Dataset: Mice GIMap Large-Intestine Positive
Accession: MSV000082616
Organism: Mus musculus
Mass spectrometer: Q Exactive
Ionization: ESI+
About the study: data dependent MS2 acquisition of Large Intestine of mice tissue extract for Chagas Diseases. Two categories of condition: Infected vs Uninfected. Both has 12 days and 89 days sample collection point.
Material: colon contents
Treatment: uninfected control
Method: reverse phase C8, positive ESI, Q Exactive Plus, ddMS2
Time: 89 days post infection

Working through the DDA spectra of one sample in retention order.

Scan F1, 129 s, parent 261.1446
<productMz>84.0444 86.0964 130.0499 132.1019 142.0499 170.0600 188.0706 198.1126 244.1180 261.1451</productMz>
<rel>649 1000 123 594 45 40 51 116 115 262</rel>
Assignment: [M+H]+ of gamma-Glutamylleucine (C11H20N2O5); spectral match. OC(CCC(N)C(=O)O)=NC(CC(C)C)C(=O)O Stereochemistry is not determined. (Carboxylic acids and derivatives).
Peak formulas, by exact mass: 84.0444 C4H6NO+; 86.0964 C5H12N+; 130.0499 C5H8NO3+; 132.1019 C6H14NO2+; 142.0499 C6H8NO3+; 198.1126 C10H16NO3+; 244.1180 C11H18NO5+; 261.1451 precursor

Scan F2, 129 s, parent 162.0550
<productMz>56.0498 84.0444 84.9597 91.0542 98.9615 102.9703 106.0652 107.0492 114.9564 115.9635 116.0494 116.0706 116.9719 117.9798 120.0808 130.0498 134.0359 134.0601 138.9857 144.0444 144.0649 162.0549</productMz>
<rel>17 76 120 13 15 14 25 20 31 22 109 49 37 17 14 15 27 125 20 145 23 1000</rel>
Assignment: Ion formula C9H8NO2+; adduct and structure open. Confidence 0.97.
Peak formulas, by exact mass: 91.0542 C7H7+; 106.0652 C7H8N+; 107.0492 C7H7O+; 116.0494 C8H6N+; 134.0359 C8H6O2+•; 134.0601 C8H8NO+; 144.0444 C9H6NO+; 162.0549 precursor

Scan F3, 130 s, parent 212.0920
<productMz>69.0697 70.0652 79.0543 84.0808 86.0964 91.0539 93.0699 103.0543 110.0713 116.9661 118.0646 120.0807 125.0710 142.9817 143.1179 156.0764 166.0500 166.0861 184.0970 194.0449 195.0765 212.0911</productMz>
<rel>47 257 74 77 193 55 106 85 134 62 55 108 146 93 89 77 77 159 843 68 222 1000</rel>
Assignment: Ion formula C10H14NO4+; adduct and structure open. Confidence 0.95.
Peak formulas, by exact mass: 69.0697 C5H9+; 70.0652 C4H8N+; 79.0543 C6H7+; 84.0808 C5H10N+; 91.0539 C7H7+; 93.0699 C7H9+; 103.0543 C8H7+; 118.0646 C8H8N+; 120.0807 C8H10N+; 166.0500 C8H8NO3+; 166.0861 C9H12NO2+; 184.0970 C9H14NO3+; 212.0911 precursor
